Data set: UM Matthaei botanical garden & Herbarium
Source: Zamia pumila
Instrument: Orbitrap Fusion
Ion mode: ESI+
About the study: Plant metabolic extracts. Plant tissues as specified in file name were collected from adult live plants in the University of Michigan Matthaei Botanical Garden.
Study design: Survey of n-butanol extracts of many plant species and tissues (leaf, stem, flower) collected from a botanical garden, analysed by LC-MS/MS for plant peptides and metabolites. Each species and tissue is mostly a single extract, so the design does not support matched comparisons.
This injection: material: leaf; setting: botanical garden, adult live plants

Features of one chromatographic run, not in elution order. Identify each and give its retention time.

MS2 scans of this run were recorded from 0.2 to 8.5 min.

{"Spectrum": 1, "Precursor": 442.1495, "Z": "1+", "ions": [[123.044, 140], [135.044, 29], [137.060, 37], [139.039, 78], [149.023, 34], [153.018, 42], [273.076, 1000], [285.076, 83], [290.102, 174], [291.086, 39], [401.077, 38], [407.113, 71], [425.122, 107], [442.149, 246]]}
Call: Ion formula C23H24NO8+; adduct and structure open. Confidence 0.99. RT = 3.4 min

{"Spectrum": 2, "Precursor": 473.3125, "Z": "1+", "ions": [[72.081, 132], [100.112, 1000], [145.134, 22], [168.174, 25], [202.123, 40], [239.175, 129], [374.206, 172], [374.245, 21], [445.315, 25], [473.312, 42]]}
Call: C26H41N4O4+; most likely C26H40N4O4 as [M+H]+. No structure assigned. Confidence 0.94. RT = 4.9 min.
Ranked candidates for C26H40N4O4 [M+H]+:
- CNC(CC(C)C)C(=O)NC1C(=O)NC(C(C)C)C(=O)NC=Cc2ccc(cc2)OC1C(C)C: 0.09
- CCC(C)C(NC)C(=O)NC1C(=O)NC(C(C)C)C(=O)NC=Cc2ccc(cc2)OC1C(C)C (in silico): 0.07
- other: 0.84

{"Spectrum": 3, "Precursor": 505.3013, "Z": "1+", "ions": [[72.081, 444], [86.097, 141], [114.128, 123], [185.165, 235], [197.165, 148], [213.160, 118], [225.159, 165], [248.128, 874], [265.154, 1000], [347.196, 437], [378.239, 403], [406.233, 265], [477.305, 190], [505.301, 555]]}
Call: C26H41N4O6+; most likely C26H40N4O6 as [M+H]+. No structure assigned. Confidence 0.99. RT = 4.6 min

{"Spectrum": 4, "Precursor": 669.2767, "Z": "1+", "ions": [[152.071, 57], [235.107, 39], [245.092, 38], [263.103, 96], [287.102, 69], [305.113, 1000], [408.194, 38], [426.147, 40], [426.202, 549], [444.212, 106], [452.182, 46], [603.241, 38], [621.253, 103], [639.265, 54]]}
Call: Ion C36H40F3N2O7+; neutral C36H39F3N2O7, RDBE 17; structure open. RT = 4.5 min

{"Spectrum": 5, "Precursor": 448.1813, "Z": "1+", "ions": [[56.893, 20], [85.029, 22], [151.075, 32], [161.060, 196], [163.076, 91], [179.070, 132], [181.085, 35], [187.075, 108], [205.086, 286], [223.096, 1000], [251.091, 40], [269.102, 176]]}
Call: C19H30NO11+; most likely C19H26O11 as [M+NH4]+. No structure assigned. Confidence 0.97. RT = 3.7 min

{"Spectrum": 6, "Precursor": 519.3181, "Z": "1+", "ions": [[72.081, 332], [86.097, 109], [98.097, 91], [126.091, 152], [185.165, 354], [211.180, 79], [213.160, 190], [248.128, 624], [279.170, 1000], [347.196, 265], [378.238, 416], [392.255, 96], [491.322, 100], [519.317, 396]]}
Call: C27H43N4O6+; most likely C27H42N4O6 as [M+H]+. No structure assigned. Confidence 0.99. RT = 4.7 min

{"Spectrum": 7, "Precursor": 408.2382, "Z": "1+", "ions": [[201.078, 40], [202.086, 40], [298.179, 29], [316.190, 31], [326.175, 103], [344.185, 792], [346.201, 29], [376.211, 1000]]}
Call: C22H34NO6+; most likely C22H33NO6 as [M+H]+. No structure assigned. Confidence 0.95. RT = 4.7 min

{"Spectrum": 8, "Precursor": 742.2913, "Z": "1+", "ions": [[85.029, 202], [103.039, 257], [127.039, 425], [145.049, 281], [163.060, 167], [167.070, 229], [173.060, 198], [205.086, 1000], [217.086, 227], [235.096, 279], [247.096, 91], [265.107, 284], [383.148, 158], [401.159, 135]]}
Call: Level 3: related to the [M+NH4]+ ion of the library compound, COc1cc(C2OCC3C(c4cc(OC)c(OC5OC(CO)C(O)C(O)C5OC5OC(C)C(O)C(O)C5O)c(OC)c4)OCC23)cc(OC)c1O, with -H2 (-2.0157 Da). (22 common, 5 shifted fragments) So [M+NH4]+ of C34H44O17. Treat the relationship as a lead only. RT = 4.9 min

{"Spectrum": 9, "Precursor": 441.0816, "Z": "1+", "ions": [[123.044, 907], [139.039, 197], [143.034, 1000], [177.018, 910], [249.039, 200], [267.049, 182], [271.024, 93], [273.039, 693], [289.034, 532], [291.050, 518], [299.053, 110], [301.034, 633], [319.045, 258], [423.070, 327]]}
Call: Ion formula C22H17O10+; adduct and structure open. Confidence 1.00. RT = 3.6 min

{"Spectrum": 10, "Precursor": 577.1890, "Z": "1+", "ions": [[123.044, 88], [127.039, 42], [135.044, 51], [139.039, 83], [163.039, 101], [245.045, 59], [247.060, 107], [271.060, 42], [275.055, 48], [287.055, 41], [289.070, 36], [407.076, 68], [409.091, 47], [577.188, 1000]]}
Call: C26H34NaO13+; most likely C26H34O13 as [M+Na]+. No structure assigned. Confidence 0.92. RT = 3.6 min

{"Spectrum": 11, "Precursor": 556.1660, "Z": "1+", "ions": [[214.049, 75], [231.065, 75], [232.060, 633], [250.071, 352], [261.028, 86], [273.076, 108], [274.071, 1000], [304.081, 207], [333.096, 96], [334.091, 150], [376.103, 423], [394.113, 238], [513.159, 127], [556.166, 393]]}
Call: Tentative composition C24H30NO14+. Confidence 0.87. RT = 1.8 min
